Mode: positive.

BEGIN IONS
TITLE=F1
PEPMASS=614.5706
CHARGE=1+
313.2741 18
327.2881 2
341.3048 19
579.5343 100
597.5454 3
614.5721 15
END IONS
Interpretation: Tentative composition C37H76NO5+. Elutes at 8.4 min.
Peaks: m/z 313.2741 C19H37O3+; m/z 341.3048 C21H41O3+; m/z 579.5343 C37H71O4+ loss of H2O + NH3; m/z 614.5721 precursor

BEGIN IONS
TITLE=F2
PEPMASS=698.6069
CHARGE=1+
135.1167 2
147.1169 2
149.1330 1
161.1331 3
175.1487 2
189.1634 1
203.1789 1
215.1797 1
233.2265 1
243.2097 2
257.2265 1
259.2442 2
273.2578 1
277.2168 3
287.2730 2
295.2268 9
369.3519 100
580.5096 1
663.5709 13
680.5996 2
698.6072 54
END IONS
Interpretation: C45H80NO4+; most likely C45H76O4 as [M+NH4]+. No structure assigned. Likely class: Steroids and steroid derivatives. Confidence 0.99. Elutes at 8.5 min.
Peaks: m/z 295.2268 C18H31O3+; m/z 369.3519 C27H45+; m/z 663.5709 C45H75O3+ loss of H2O + NH3; m/z 698.6072 precursor

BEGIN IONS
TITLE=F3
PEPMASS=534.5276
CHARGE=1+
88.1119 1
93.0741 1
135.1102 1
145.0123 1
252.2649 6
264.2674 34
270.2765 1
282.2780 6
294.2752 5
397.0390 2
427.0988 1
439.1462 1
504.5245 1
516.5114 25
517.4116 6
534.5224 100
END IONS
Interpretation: C35H68NO2+; most likely C35H69NO3 as [M+H-H2O]+. No structure assigned. Likely class: Sphingolipids. Confidence 0.99. Elutes at 8.5 min.
Peaks: m/z 264.2674 C18H34N+; m/z 282.2780 C18H36NO+; m/z 516.5114 C35H66NO+ loss of H2O; m/z 534.5224 precursor

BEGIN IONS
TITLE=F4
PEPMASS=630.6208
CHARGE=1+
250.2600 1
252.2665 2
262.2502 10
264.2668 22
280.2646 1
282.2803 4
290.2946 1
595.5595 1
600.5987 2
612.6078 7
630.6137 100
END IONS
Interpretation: [M+H-H2O]+ of Cer 18:1;O2/24:1, C42H81NO3 (rule-based lipid annotation). Double-bond positions are not determined. Elutes at 8.5 min.
Peaks: m/z 280.2646 C18H34NO+; m/z 282.2803 C18H36NO+; m/z 612.6078 C42H78NO+ loss of H2O; m/z 630.6137 precursor

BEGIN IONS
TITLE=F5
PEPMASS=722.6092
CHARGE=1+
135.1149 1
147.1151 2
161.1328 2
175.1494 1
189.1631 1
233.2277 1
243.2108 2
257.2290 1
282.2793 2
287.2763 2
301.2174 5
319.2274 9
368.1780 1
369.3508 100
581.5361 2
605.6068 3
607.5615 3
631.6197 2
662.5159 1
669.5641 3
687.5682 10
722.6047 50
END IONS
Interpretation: [M+NH4]+ of CE 20:4;O2, C47H76O4. Confidence 0.93. Elutes at 8.5 min.
Peaks: m/z 301.2174 C20H29O2+; m/z 319.2274 C20H31O3+; m/z 369.3508 C27H45+; m/z 687.5682 C47H75O3+ loss of H2O + NH3; m/z 722.6047 precursor

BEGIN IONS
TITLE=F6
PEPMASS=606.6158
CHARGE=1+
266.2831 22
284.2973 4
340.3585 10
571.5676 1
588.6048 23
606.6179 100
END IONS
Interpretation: The ion is C40H80NO2+. Likely class: Sphingolipids. Confidence 1.00. Elutes at 8.6 min.
Peaks: m/z 266.2831 C18H36N+; m/z 340.3585 C22H46NO+; m/z 588.6048 C40H78NO+ loss of H2O; m/z 606.6179 precursor

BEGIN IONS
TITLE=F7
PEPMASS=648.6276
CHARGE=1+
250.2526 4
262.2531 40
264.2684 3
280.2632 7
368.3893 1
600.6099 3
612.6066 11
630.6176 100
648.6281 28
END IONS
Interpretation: C42H82NO3+; most likely C42H81NO3 as [M+H]+. No structure assigned. Likely class: Sphingolipids. Confidence 0.99. Elutes at 8.6 min.
Peaks: m/z 262.2531 C18H32N+; m/z 280.2632 C18H34NO+; m/z 612.6066 C42H78NO+ loss of 2 H2O; m/z 630.6176 C42H80NO2+ loss of H2O; m/z 648.6281 precursor

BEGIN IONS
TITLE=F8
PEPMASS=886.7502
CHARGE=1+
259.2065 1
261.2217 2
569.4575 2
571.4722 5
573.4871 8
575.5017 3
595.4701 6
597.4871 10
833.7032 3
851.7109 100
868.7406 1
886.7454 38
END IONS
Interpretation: Tentative composition C55H100NO7+. Elutes at 8.8 min.
Peaks: m/z 571.4722 C37H63O4+; m/z 573.4871 C37H65O4+; m/z 597.4871 C39H65O4+; m/z 851.7109 C55H95O6+ loss of H2O + NH3; m/z 886.7454 precursor

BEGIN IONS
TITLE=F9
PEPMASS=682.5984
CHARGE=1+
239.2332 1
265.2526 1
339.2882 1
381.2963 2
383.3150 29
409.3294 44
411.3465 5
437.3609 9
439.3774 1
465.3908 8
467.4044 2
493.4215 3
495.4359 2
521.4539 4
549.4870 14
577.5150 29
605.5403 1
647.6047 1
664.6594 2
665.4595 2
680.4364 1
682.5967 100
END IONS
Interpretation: [M+NH4]+ of TG 38:1, C41H76O6 (rule-based lipid annotation). Elutes at 8.8 min.
Peaks: m/z 383.3150 C23H43O4+; m/z 409.3294 C25H45O4+; m/z 411.3465 C25H47O4+; m/z 437.3609 C27H49O4+; m/z 521.4539 C33H61O4+ loss of C8H19NO2; m/z 549.4870 C35H65O4+ loss of C6H15NO2; m/z 682.5967 precursor

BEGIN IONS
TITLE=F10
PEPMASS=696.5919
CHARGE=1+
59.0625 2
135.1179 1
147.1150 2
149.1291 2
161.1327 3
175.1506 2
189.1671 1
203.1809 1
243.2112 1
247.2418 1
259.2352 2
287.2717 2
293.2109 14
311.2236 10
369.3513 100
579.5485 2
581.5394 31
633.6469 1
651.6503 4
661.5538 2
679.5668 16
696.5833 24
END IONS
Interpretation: The ion is C45H78NO4+. Likely class: Steroids and steroid derivatives. Confidence 0.99. Elutes at 8.8 min.
Peaks: m/z 293.2109 C18H29O3+; m/z 311.2236 C18H31O4+; m/z 369.3513 C27H45+; m/z 679.5668 C45H75O4+ loss of NH3

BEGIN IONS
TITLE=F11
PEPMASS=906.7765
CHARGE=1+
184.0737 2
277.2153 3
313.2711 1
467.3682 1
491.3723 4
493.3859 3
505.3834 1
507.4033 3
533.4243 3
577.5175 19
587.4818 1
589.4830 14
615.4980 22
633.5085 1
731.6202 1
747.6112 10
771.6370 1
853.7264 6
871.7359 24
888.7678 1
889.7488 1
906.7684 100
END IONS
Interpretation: Formula C55H100O8 ([M+NH4]+), rings plus double bonds: 6. No structure assigned. Elutes at 8.8 min.
Peaks: m/z 277.2153 C18H29O2+; m/z 467.3682 C35H47+; m/z 491.3723 C30H51O5+; m/z 493.3859 C37H49+; m/z 507.4033 C31H55O5+; m/z 577.5175 C37H69O4+; m/z 589.4830 C37H65O5+; m/z 633.5085 C39H69O6+; m/z 747.6112 C46H83O7+ loss of C9H21NO; m/z 853.7264 C55H97O6+ loss of 2 H2O + NH3; m/z 871.7359 C55H99O7+ loss of H2O + NH3; m/z 888.7678 C55H102NO7+ loss of H2O; m/z 889.7488 C55H101O8+ loss of NH3; m/z 906.7684 precursor

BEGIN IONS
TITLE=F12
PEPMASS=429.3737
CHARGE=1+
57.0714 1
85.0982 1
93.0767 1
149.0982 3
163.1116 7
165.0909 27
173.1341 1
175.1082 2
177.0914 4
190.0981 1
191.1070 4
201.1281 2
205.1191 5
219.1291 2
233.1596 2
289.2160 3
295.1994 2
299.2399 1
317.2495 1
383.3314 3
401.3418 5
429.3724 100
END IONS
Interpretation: The ion is C29H49O2+. Likely class: Prenol lipids. Confidence 0.98. Elutes at 8.8 min.
Peaks: m/z 163.1116 C11H15O+; m/z 165.0909 C10H13O2+; m/z 177.0914 C11H13O2+; m/z 191.1070 C12H15O2+; m/z 201.1281 C14H17O+; m/z 289.2160 C19H29O2+ loss of C10H20; m/z 383.3314 C27H43O+ loss of C2H6O; m/z 401.3418 C27H45O2+ loss of C2H4; m/z 429.3724 precursor
Chance of each structure for C29H48O2 [M+H]+: 0.26 Cc1c(C)c2c(c(C)c1O)CCC(C)(C=CCC(C)CCCC(C)CCCC(C)C)O2; 0.74 something else

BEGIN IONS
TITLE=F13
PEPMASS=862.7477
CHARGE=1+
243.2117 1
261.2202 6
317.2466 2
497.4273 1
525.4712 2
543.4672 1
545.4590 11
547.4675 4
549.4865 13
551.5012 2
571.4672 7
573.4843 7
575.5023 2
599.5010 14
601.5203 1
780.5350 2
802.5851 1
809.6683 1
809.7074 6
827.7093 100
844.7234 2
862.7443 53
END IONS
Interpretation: C53H100NO7+; most likely C53H96O7 as [M+NH4]+. No structure assigned. Confidence 0.93. Elutes at 8.9 min.
Peaks: m/z 261.2202 C18H29O+; m/z 545.4590 C35H61O4+; m/z 549.4865 C35H65O4+; m/z 809.7074 C53H93O5+ loss of 2 H2O + NH3; m/z 827.7093 C53H95O6+ loss of H2O + NH3; m/z 862.7443 precursor

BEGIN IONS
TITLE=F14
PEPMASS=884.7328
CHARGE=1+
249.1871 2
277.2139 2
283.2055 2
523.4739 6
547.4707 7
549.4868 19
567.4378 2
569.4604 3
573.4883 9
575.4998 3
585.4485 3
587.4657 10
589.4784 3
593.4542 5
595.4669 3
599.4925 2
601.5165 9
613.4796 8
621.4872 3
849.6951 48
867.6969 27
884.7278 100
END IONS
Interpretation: The ion is C53H99NNaO7+. This ion alone may not settle the call. Confidence 0.92. Elutes at 8.9 min.
Peaks: m/z 283.2055 C20H27O+; m/z 523.4739 C33H63O4+; m/z 575.4998 C35H68NaO4+; m/z 585.4485 C35H62NaO5+; m/z 589.4784 C35H66NaO5+; m/z 595.4669 C37H64NaO4+; m/z 599.4925 C35H67O7+; m/z 613.4796 C37H66NaO5+; m/z 884.7278 precursor

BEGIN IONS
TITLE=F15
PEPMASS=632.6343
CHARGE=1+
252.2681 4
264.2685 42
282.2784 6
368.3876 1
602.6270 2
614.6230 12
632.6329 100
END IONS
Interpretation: The ion is C42H82NO2+. Likely class: Sphingolipids. Confidence 1.00. Elutes at 8.9 min.
Peaks: m/z 252.2681 C17H34N+; m/z 264.2685 C18H34N+; m/z 282.2784 C18H36NO+; m/z 602.6270 C41H80NO+ loss of CH2O; m/z 614.6230 C42H80NO+ loss of H2O; m/z 632.6329 precursor

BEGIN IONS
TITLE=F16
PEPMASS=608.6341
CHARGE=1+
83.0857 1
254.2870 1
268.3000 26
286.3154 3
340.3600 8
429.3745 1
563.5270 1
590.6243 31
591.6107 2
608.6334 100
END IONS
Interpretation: C40H82NO2+; most likely C40H81NO2 as [M+H]+. No structure assigned. Likely class: Fatty Acyls. Confidence 1.00. Elutes at 8.9 min.
Peaks: m/z 268.3000 C18H38N+; m/z 590.6243 C40H80NO+ loss of H2O; m/z 591.6107 C40H79O2+ loss of NH3; m/z 608.6334 precursor
Chance of each structure for C40H81NO2 [M+H]+: 0.30 N-[(2S,3R)-3-hydroxyoctadecan-2-yl]docosanamide, CCCCCCCCCCCCCCCCCCCCCC(=O)NC(C)C(O)CCCCCCCCCCCCCCC; 0.05 CCCCCCCCCCCCCCCCCCCCCC(=O)NC(CO)CCCCCCCCCCCCCCCC (in silico); 0.65 something else

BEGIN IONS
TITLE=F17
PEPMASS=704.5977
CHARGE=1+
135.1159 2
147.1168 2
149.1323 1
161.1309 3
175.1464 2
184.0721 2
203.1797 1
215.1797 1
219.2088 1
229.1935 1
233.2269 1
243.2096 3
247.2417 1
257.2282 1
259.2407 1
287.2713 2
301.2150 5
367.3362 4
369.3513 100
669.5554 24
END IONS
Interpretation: [M+NH4]+ of CE 20:5;O, C47H74O3. Confidence 0.94. Elutes at 9.0 min.
Peaks: m/z 301.2150 C20H29O2+; m/z 367.3362 C27H43+; m/z 369.3513 C27H45+

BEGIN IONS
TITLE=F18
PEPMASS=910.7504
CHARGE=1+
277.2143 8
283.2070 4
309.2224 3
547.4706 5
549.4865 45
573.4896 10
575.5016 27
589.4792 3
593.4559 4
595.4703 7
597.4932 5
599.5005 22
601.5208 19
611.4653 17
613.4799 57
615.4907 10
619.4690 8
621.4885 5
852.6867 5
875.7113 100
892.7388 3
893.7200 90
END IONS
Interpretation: The ion is C55H101NNaO7+. This ion alone may not settle the call. Confidence 0.95. Elutes at 9.0 min.
Peaks: m/z 277.2143 C16H30NaO2+; m/z 593.4559 C37H62NaO4+; m/z 595.4703 C37H64NaO4+; m/z 611.4653 C37H64NaO5+; m/z 621.4885 C39H66NaO4+; m/z 893.7200 C55H98NaO7+ loss of NH3

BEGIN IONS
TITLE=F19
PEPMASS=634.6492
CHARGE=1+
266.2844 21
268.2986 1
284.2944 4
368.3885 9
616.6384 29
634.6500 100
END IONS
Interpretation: The ion is C42H84NO2+. Confidence 1.00. Elutes at 9.0 min.
Peaks: m/z 266.2844 C18H36N+; m/z 284.2944 C18H38NO+; m/z 368.3885 C24H50NO+; m/z 616.6384 C42H82NO+ loss of H2O; m/z 634.6500 precursor

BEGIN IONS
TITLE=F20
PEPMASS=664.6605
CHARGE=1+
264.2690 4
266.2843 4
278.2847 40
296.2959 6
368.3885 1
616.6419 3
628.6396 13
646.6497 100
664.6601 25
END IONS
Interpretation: C43H86NO3+; most likely C43H85NO3 as [M+H]+. No structure assigned. Likely class: Sphingolipids. Confidence 0.99. Elutes at 9.0 min.
Peaks: m/z 264.2690 C18H34N+; m/z 278.2847 C19H36N+; m/z 296.2959 C19H38NO+; m/z 628.6396 C43H82NO+ loss of 2 H2O; m/z 646.6497 C43H84NO2+ loss of H2O; m/z 664.6601 precursor

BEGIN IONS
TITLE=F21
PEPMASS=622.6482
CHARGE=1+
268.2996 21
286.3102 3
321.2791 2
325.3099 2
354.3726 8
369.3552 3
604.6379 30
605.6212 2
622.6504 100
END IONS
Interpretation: C41H84NO2+; most likely C41H83NO2 as [M+H]+. No structure assigned. Likely class: Fatty Acyls. Confidence 0.97. Elutes at 9.1 min.
Peaks: m/z 268.2996 C18H38N+; m/z 286.3102 C18H40NO+; m/z 325.3099 C21H41O2+; m/z 354.3726 C23H48NO+; m/z 604.6379 C41H82NO+ loss of H2O; m/z 605.6212 C41H81O2+ loss of NH3; m/z 622.6504 precursor
Chance of each structure for C41H83NO2 [M+H]+: 0.19 CCCCCCCCCCCCCCCCCCCCCCC(=O)NC(C)C(O)CCCCCCCCCCCCCCC (in silico); 0.81 something else

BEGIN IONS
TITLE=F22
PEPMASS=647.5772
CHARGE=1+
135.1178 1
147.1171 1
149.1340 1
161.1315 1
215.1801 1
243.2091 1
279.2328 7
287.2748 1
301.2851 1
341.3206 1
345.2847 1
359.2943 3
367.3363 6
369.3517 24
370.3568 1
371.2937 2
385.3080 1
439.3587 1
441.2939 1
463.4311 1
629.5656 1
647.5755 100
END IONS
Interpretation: The ion is C45H75O2+. Likely class: Steroids and steroid derivatives. Confidence 0.92. Elutes at 9.1 min.
Peaks: m/z 147.1171 C11H15+; m/z 279.2328 C18H31O2+; m/z 359.2943 C24H39O2+; m/z 367.3363 C27H43+; m/z 369.3517 C27H45+; m/z 371.2937 C25H39O2+; m/z 463.4311 C34H55+ loss of C11H20O2; m/z 647.5755 precursor

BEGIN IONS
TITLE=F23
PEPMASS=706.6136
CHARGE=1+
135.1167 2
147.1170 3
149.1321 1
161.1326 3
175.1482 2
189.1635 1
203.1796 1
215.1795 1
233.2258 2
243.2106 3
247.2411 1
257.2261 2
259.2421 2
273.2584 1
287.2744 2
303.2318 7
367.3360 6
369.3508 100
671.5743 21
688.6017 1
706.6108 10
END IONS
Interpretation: [M+NH4]+ of CE 20:4;O, C47H76O3. Confidence 0.99. Elutes at 9.1 min.
Peaks: m/z 303.2318 C20H31O2+; m/z 367.3360 C27H43+; m/z 369.3508 C27H45+; m/z 671.5743 C47H75O2+ loss of H2O + NH3; m/z 706.6108 precursor

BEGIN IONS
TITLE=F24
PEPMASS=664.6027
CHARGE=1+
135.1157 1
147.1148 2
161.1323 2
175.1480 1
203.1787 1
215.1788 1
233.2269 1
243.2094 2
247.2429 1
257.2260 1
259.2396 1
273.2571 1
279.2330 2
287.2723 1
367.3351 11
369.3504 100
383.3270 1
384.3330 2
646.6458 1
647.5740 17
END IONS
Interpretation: Lipid: CE 18:3 (C45H74O2, [M+NH4]+). Double-bond position and branching are not determined. Elutes at 9.2 min.
Peaks: m/z 367.3351 C27H43+; m/z 369.3504 C27H45+; m/z 647.5740 C45H75O2+ loss of NH3

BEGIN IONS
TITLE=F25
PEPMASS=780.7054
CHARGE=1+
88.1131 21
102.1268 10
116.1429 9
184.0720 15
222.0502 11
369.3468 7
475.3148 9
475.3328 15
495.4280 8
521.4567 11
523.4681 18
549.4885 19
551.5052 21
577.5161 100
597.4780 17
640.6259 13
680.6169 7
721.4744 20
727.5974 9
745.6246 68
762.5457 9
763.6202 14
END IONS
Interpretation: The ion is C48H94NO6+. Likely class: Glycerolipids. Confidence 0.94. Elutes at 9.2 min.
Peaks: m/z 184.0720 C9H12O4+•; m/z 521.4567 C33H61O4+; m/z 549.4885 C35H65O4+; m/z 551.5052 C35H67O4+; m/z 577.5161 C37H69O4+; m/z 640.6259 C40H82NO4+ loss of C8H12O2; m/z 680.6169 C42H82NO5+ loss of C6H12O

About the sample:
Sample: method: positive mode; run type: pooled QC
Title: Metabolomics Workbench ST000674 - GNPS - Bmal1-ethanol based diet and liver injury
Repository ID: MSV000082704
